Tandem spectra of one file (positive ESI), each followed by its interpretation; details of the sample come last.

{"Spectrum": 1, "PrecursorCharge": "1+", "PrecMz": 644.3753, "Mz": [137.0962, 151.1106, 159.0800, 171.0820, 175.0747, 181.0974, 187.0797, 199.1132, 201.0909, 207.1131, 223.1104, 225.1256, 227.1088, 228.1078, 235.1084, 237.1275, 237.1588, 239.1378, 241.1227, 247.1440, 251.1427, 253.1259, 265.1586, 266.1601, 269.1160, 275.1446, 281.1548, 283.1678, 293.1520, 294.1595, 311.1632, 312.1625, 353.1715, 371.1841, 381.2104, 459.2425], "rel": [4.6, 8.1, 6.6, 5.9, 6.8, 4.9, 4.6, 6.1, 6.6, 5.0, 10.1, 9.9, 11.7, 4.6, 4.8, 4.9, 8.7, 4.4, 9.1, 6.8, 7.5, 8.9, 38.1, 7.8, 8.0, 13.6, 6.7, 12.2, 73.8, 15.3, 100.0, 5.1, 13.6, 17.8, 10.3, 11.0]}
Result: Ion C36H54NO9+, likely [M+NH4]+ of C36H50O9; structure open. Observed at 10.0 min.
Annotated peaks: 459.2425: C22H37NO9+•; 381.2104: C17H33O9+; 371.1841: C22H27O5+; 353.1715: C22H25O4+; 312.1625: C12H26NO8+; 311.1632: C20H23O3+; 294.1595: C20H22O2+•; 293.1520: C20H21O2+; 283.1678: C19H23O2+; 269.1160: C17H17O3+; 265.1586: C19H21O+; 253.1259: C10H21O7+; 251.1427: C18H19O+; 237.1275: C17H17O+; 228.1078: C7H18NO7+; 225.1256: C16H17O+; 223.1104: C16H15O+; 201.0909: C13H13O2+; 175.0747: C11H11O2+; 159.0800: C11H11O+; 151.1106: C10H15O+; 137.0962: C9H13O+

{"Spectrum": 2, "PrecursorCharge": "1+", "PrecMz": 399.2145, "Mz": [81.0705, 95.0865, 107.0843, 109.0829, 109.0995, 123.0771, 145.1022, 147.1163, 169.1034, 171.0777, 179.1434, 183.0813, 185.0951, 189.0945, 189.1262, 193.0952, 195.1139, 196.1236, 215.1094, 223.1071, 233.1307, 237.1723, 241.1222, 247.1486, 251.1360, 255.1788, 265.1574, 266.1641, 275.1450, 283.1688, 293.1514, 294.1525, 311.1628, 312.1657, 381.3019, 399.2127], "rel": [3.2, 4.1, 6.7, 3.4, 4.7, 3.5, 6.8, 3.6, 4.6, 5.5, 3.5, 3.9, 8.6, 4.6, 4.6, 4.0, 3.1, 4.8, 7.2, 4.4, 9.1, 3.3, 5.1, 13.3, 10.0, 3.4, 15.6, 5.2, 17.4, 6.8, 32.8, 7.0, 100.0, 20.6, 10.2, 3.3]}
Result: Ion formula C24H31O5+; adduct and structure open. Observed at 10.9 min.
Annotated peaks: 399.2127: C24H31O5+ precursor; 311.1628: C20H23O3+ (C4H8O2 lost); 293.1514: C20H21O2+ (C4H10O3 lost); 283.1688: C19H23O2+ (C5H8O3 lost); 265.1574: C19H21O+ (C5H10O4 lost); 241.1222: C16H17O2+ (C8H14O3 lost); 233.1307: C18H17+ (C6H14O5 lost); 189.1262: C13H17O+; 185.0951: C13H13O+; 109.0995: C8H13+; 107.0843: C8H11+

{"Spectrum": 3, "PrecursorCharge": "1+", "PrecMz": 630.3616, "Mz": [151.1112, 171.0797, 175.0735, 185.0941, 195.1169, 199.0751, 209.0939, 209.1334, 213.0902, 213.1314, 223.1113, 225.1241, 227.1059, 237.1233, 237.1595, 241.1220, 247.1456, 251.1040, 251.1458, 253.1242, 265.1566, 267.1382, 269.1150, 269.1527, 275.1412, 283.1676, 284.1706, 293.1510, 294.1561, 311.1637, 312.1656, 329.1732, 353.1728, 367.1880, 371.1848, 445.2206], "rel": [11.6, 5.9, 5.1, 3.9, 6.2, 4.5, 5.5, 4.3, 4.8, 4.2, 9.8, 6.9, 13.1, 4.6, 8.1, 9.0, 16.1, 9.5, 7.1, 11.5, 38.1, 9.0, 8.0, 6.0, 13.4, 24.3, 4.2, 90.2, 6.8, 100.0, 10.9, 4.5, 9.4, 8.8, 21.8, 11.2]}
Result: Ion C35H52NO9+, likely [M+NH4]+ of C35H48O9; structure open. Observed at 9.1 min.
Annotated peaks: 445.2206: C25H33O7+ (C10H19NO2 lost); 371.1848: C22H27O5+; 367.1880: C23H27O4+; 353.1728: C22H25O4+; 329.1732: C20H25O4+; 311.1637: C20H23O3+; 293.1510: C20H21O2+; 283.1676: C19H23O2+; 275.1412: C20H19O+; 269.1527: C18H21O2+; 269.1150: C17H17O3+; 265.1566: C19H21O+; 251.1040: C17H15O2+; 247.1456: C19H19+; 241.1220: C16H17O2+; 227.1059: C15H15O2+; 223.1113: C16H15O+; 213.0902: C14H13O2+; 209.0939: C15H13O+; 199.0751: C13H11O2+; 195.1169: C15H15+; 175.0735: C11H11O2+; 171.0797: C12H11O+; 151.1112: C10H15O+

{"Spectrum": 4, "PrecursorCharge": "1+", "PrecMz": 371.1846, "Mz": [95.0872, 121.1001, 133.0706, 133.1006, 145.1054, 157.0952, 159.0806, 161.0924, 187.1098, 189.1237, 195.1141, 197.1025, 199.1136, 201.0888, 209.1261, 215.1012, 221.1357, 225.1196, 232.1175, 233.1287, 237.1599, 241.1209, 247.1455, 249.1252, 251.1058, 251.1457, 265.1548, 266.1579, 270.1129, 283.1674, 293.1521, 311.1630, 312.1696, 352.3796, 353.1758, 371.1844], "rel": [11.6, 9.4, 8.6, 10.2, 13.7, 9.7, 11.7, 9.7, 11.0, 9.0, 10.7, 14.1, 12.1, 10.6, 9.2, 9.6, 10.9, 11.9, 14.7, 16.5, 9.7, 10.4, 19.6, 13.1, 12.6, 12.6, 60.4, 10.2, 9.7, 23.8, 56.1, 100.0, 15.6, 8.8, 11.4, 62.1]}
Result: Ion formula C22H27O5+; adduct and structure open. Observed at 9.9 min.
Annotated peaks: 371.1844: C22H27O5+ precursor; 312.1696: C20H24O3+•; 311.1630: C20H23O3+ (C2H4O2 lost); 293.1521: C20H21O2+ (C2H6O3 lost); 283.1674: C19H23O2+ (C3H4O3 lost); 251.1058: C17H15O2+ (C5H12O3 lost); 249.1252: C18H17O+ (C4H10O4 lost); 247.1455: C19H19+ (C3H8O5 lost); 241.1209: C16H17O2+ (C6H10O3 lost); 201.0888: C13H13O2+ (C9H14O3 lost); 187.1098: C13H15O+ (C9H12O4 lost)

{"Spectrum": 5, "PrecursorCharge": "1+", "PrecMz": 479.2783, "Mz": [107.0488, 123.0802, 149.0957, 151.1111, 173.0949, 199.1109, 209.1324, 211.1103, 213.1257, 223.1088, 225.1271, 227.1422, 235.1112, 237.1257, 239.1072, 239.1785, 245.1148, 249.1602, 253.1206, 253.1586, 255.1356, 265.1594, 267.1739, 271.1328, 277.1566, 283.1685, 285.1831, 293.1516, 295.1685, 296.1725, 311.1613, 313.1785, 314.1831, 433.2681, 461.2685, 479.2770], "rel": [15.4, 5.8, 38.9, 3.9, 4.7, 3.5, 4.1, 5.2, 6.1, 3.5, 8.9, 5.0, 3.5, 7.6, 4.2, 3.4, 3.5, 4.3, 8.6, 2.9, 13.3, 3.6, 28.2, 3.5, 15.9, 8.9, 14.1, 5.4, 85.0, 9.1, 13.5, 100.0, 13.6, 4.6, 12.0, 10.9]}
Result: Ion formula C30H39O5+; adduct and structure open. Class: Prenol lipids. Observed at 10.6 min.
Annotated peaks: 479.2770: C30H39O5+ precursor; 461.2685: C30H37O4+ (H2O lost); 313.1785: C20H25O3+ (C10H14O2 lost); 311.1613: C20H23O3+ (C10H16O2 lost); 295.1685: C20H23O2+ (C10H16O3 lost); 293.1516: C20H21O2+ (C10H18O3 lost); 285.1831: C19H25O2+ (C11H14O3 lost); 283.1685: C19H23O2+ (C11H16O3 lost); 277.1566: C20H21O+; 267.1739: C19H23O+; 255.1356: C17H19O2+; 253.1206: C17H17O2+; 237.1257: C17H17O+; 227.1422: C16H19O+; 225.1271: C16H17O+; 213.1257: C15H17O+; 211.1103: C15H15O+; 209.1324: C16H17+; 173.0949: C12H13O+; 149.0957: C10H13O+; 123.0802: C8H11O+; 107.0488: C7H7O+

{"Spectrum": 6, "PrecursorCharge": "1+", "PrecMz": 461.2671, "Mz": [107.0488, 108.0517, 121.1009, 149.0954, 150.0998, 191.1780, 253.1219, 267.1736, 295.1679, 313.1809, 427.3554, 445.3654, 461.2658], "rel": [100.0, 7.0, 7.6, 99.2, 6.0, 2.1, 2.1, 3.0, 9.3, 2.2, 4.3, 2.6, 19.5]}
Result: Ion formula C30H37O4+; adduct and structure open. Another ion of the same compound would help confirm this. Observed at 10.3 min.
Annotated peaks: 461.2658: C30H37O4+ precursor; 295.1679: C20H23O2+ (C10H14O2 lost); 149.0954: C10H13O+; 107.0488: C7H7O+

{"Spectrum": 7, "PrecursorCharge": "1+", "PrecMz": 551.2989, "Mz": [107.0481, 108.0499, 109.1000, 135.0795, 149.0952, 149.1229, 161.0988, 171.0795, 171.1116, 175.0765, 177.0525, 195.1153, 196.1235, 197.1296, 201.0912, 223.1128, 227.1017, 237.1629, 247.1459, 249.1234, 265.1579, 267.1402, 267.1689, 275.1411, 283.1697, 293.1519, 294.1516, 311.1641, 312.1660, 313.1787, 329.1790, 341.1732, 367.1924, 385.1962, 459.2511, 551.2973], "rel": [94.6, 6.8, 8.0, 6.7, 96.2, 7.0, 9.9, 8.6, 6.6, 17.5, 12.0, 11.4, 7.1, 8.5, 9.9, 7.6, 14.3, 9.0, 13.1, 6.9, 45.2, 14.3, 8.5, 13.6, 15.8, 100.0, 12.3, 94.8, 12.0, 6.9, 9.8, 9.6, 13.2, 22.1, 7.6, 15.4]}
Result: Ion formula C33H43O7+; adduct and structure open. Observed at 10.1 min.
Annotated peaks: 551.2973: C33H43O7+ precursor; 459.2511: C30H35O4+ (C3H8O3 lost); 385.1962: C23H29O5+ (C10H14O2 lost); 341.1732: C21H25O4+; 313.1787: C20H25O3+; 311.1641: C20H23O3+; 293.1519: C20H21O2+; 275.1411: C20H19O+; 265.1579: C19H21O+; 247.1459: C19H19+; 237.1629: C18H21+; 201.0912: C13H13O2+; 195.1153: C15H15+; 177.0525: C10H9O3+; 171.0795: C12H11O+; 149.0952: C10H13O+; 135.0795: C9H11O+; 109.1000: C8H13+; 107.0481: C7H7O+

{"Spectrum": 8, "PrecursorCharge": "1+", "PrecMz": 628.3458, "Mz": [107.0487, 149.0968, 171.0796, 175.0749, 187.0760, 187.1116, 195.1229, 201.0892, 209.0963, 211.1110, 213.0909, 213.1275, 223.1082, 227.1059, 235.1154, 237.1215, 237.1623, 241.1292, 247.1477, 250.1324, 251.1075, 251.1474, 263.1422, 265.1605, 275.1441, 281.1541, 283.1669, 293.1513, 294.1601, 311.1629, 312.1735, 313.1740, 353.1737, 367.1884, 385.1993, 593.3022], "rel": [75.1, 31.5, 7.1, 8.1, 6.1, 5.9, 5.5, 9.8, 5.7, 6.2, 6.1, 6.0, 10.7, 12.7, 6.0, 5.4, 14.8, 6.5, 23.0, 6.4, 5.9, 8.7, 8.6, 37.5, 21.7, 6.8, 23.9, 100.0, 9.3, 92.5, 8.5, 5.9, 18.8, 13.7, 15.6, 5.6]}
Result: Ion C35H50NO9+, likely [M+NH4]+ of C35H46O9; structure open. Observed at 9.5 min.
Annotated peaks: 385.1993: C23H29O5+; 367.1884: C23H27O4+; 353.1737: C22H25O4+; 312.1735: C23H22N+; 311.1629: C20H23O3+; 293.1513: C20H21O2+; 283.1669: C19H23O2+; 263.1422: C19H19O+; 251.1474: C11H23O6+; 247.1477: C19H19+; 237.1623: C18H21+; 235.1154: C10H19O6+; 227.1059: C15H15O2+; 213.1275: C15H17O+; 213.0909: C14H13O2+; 211.1110: C15H15O+; 201.0892: C13H13O2+; 187.1116: C13H15O+; 175.0749: C11H11O2+; 171.0796: C12H11O+; 107.0487: C7H7O+

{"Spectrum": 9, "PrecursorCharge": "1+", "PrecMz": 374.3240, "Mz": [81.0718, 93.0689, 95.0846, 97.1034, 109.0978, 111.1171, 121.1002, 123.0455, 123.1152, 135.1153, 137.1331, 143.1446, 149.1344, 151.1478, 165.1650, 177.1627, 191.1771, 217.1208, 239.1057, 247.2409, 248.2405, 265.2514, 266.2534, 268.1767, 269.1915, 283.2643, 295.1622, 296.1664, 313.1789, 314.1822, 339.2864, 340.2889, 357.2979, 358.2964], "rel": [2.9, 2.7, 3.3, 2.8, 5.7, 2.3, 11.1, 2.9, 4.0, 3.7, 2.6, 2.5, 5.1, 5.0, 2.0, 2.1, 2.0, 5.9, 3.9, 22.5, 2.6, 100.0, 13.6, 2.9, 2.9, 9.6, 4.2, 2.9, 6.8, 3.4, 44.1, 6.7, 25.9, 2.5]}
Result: [M+NH4]+ of MG 18:1, C21H40O4. Observed at 10.8 min.
Annotated peaks: 357.2979: C21H41O4+ (NH3 lost); 339.2864: C21H39O3+ (H2O + NH3 lost); 265.2514: C18H33O+ (C3H11NO3 lost); 247.2409: C18H31+ (C3H13NO4 lost); 151.1478: C11H19+

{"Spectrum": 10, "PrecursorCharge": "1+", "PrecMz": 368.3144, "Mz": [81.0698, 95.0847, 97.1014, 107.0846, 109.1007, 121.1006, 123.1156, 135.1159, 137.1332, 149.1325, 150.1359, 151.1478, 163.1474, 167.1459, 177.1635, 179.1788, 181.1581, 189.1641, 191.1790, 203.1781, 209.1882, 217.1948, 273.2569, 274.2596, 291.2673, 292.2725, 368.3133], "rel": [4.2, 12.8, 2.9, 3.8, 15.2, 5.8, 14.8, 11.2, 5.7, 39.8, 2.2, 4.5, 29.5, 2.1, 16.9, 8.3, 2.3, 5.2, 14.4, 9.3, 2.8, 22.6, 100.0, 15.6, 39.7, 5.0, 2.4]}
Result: Ion C22H42NO3+, likely [M+NH4]+ of C22H38O3; structure open. Observed at 9.1 min.
Annotated peaks: 368.3133: C22H42NO3+ precursor; 291.2673: C20H35O+ (C2H7NO2 lost); 273.2569: C20H33+ (C2H9NO3 lost); 191.1790: C14H23+ (C8H19NO3 lost); 179.1788: C13H23+ (C9H19NO3 lost); 177.1635: C13H21+ (C9H21NO3 lost); 163.1474: C12H19+; 151.1478: C11H19+; 135.1159: C10H15+; 123.1156: C9H15+; 109.1007: C8H13+; 95.0847: C7H11+; 81.0698: C6H9+

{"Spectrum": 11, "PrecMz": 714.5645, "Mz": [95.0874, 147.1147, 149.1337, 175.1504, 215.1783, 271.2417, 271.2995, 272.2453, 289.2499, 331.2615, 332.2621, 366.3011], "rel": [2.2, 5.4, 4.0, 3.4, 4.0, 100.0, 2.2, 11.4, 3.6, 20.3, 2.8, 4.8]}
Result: No confident match or formula. Observed at 10.4 min.

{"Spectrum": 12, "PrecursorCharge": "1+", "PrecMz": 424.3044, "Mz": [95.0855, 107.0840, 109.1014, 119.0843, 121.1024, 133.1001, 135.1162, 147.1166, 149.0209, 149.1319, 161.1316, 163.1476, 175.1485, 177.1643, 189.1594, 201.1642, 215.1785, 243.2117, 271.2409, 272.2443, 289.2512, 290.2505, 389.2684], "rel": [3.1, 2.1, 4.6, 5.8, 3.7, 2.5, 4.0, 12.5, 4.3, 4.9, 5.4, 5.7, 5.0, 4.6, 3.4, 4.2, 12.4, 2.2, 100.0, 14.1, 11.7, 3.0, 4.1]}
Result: Ion C24H42NO5+, likely [M+NH4]+ of C24H38O5; structure open. Observed at 10.4 min.
Annotated peaks: 389.2684: C24H37O4+ (H2O + NH3 lost); 289.2512: C20H33O+ (C4H9NO4 lost); 271.2409: C20H31+ (C4H11NO5 lost); 215.1785: C16H23+; 163.1476: C12H19+; 147.1166: C11H15+; 119.0843: C9H11+; 109.1014: C8H13+

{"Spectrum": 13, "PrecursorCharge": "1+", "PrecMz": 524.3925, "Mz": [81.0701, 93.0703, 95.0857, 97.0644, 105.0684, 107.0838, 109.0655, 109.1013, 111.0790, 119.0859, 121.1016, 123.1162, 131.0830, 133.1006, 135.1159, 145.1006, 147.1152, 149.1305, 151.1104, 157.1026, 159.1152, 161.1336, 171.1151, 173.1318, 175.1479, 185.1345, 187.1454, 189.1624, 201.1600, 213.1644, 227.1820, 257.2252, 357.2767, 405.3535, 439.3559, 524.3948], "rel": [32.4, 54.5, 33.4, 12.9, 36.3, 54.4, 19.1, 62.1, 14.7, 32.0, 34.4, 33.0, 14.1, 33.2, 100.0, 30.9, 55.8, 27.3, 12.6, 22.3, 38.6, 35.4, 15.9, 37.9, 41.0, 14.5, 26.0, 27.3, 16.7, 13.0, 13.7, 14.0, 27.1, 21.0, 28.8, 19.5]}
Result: Ion formula C30H54NO6+; adduct and structure open. Observed at 9.5 min.
Annotated peaks: 524.3948: C30H54NO6+ precursor; 405.3535: C23H49O5+ (C7H5NO lost); 257.2252: C19H29+; 189.1624: C14H21+; 175.1479: C13H19+; 173.1318: C13H17+; 171.1151: C13H15+; 159.1152: C12H15+; 151.1104: C10H15O+; 147.1152: C11H15+; 145.1006: C11H13+; 135.1159: C10H15+; 123.1162: C9H15+; 119.0859: C9H11+; 111.0790: C7H11O+; 109.1013: C8H13+; 105.0684: C8H9+; 97.0644: C6H9O+; 95.0857: C7H11+; 93.0703: C7H9+; 81.0701: C6H9+

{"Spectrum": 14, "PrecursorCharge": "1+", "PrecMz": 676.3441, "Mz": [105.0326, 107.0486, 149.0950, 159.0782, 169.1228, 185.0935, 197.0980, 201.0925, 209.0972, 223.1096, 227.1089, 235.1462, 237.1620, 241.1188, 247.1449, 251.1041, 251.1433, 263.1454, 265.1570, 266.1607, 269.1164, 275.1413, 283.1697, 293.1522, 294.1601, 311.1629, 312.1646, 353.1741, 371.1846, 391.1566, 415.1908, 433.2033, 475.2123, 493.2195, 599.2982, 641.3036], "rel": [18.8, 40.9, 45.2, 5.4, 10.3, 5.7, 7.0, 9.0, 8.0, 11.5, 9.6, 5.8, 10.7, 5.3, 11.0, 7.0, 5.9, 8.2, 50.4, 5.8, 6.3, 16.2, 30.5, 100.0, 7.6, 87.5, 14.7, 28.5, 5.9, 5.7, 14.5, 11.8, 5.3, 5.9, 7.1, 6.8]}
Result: Ion C39H50NO9+, likely [M+NH4]+ of C39H46O9; structure open. Observed at 10.7 min.
Annotated peaks: 641.3036: C39H45O8+ (H2O + NH3 lost); 599.2982: C37H43O7+ (C2H7NO2 lost); 493.2195: C29H33O7+ (C10H17NO2 lost); 415.1908: C27H27O4+; 371.1846: C22H27O5+; 353.1741: C22H25O4+; 311.1629: C20H23O3+; 293.1522: C20H21O2+; 275.1413: C20H19O+; 269.1164: C17H17O3+; 265.1570: C19H21O+; 251.1433: C18H19O+; 251.1041: C17H15O2+; 237.1620: C18H21+; 235.1462: C18H19+; 223.1096: C16H15O+; 149.0950: C10H13O+; 107.0486: C7H7O+; 105.0326: C7H5O+

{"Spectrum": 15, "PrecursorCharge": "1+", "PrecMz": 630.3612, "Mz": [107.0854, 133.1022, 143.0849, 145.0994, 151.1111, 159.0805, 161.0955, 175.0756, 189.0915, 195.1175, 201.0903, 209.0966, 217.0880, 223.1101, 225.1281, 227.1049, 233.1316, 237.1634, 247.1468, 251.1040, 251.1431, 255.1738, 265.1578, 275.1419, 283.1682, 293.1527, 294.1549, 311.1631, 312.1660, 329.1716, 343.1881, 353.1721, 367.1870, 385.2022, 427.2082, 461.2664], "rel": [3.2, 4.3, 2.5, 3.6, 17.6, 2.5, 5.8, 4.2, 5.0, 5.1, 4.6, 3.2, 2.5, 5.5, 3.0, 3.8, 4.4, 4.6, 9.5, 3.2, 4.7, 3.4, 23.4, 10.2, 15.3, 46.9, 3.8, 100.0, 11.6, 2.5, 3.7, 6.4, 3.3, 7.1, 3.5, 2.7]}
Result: Ion C35H52NO9+, likely [M+NH4]+ of C35H48O9; structure open. Observed at 10.7 min.
Annotated peaks: 353.1721: C22H25O4+; 311.1631: C20H23O3+; 293.1527: C20H21O2+; 283.1682: C19H23O2+; 275.1419: C20H19O+; 265.1578: C19H21O+; 251.1431: C18H19O+; 247.1468: C19H19+; 237.1634: C18H21+; 233.1316: C18H17+; 223.1101: C16H15O+; 201.0903: C13H13O2+; 161.0955: C11H13O+; 151.1111: C10H15O+

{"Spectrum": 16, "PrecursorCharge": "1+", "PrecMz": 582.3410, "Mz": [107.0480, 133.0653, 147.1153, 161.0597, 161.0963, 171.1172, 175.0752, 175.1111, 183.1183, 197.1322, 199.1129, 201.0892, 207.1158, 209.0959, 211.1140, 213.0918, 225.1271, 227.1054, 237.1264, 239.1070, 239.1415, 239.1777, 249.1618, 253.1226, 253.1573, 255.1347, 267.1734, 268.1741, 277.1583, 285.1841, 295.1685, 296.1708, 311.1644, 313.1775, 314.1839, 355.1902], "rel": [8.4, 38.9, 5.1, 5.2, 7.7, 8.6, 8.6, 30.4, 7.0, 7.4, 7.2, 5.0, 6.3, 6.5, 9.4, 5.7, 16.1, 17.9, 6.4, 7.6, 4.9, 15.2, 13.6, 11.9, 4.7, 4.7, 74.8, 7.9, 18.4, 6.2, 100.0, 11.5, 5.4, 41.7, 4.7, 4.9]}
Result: Ion C34H48NO7+, likely [M+NH4]+ of C34H44O7; structure open. Class: Prenol lipids. Observed at 10.1 min.
Annotated peaks: 355.1902: C22H27O4+; 313.1775: C20H25O3+; 295.1685: C20H23O2+; 285.1841: C19H25O2+; 277.1583: C20H21O+; 267.1734: C19H23O+; 253.1573: C18H21O+; 249.1618: C19H21+; 239.1777: C18H23+; 239.1415: C17H19O+; 237.1264: C17H17O+; 227.1054: C15H15O2+; 225.1271: C16H17O+; 209.0959: C15H13O+; 207.1158: C16H15+; 201.0892: C13H13O2+; 197.1322: C15H17+; 175.1111: C12H15O+; 175.0752: C11H11O2+; 161.0597: C10H9O2+; 147.1153: C11H15+; 107.0480: C7H7O+

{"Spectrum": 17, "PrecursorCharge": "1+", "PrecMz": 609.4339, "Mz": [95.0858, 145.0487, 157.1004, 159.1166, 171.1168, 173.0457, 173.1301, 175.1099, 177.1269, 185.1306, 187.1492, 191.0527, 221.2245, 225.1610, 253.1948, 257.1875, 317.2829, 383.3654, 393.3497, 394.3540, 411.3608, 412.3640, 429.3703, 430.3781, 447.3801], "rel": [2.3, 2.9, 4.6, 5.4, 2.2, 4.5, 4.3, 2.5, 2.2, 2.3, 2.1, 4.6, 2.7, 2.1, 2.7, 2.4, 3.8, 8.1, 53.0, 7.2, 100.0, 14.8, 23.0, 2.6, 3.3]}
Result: Ion C35H61O8+, likely [M+H]+ of C35H60O8; structure open. Class: Steroids and steroid derivatives. Observed at 11.0 min.
Annotated peaks: 429.3703: C29H49O2+ (C6H12O6 lost); 411.3608: C29H47O+ (C6H14O7 lost); 383.3654: C28H47+; 191.0527: C7H11O6+; 159.1166: C12H15+; 157.1004: C12H13+

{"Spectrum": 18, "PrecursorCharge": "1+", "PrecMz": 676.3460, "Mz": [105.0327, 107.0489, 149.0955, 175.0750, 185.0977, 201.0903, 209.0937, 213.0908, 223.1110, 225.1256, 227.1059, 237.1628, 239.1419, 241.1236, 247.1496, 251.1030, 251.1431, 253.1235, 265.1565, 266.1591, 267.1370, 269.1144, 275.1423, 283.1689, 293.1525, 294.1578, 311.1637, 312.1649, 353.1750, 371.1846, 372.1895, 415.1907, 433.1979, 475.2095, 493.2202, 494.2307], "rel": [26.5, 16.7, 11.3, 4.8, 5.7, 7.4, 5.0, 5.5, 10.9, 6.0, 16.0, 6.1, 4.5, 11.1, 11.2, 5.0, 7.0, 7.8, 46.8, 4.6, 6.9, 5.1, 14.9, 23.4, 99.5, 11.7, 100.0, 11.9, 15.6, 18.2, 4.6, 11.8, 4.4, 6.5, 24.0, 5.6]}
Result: Ion C39H50NO9+, likely [M+NH4]+ of C39H46O9; structure open. Class: Prenol lipids. Observed at 9.8 min.
Annotated peaks: 493.2202: C29H33O7+ (C10H17NO2 lost); 475.2095: C29H31O6+; 433.1979: C27H29O5+; 415.1907: C27H27O4+; 371.1846: C22H27O5+; 311.1637: C20H23O3+; 293.1525: C20H21O2+; 283.1689: C19H23O2+; 275.1423: C20H19O+; 269.1144: C17H17O3+; 267.1370: C18H19O2+; 265.1565: C19H21O+; 251.1431: C18H19O+; 239.1419: C17H19O+; 237.1628: C18H21+; 227.1059: C15H15O2+; 225.1256: C16H17O+; 223.1110: C16H15O+; 213.0908: C14H13O2+; 209.0937: C15H13O+; 201.0903: C13H13O2+; 175.0750: C11H11O2+; 149.0955: C10H13O+; 107.0489: C7H7O+; 105.0327: C7H5O+

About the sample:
Sample origin: Euphorbia lathyris
MS platform: Maxis II q-TOF
Preparation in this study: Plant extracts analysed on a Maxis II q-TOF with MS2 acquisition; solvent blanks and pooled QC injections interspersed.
Data set: Various plant parts
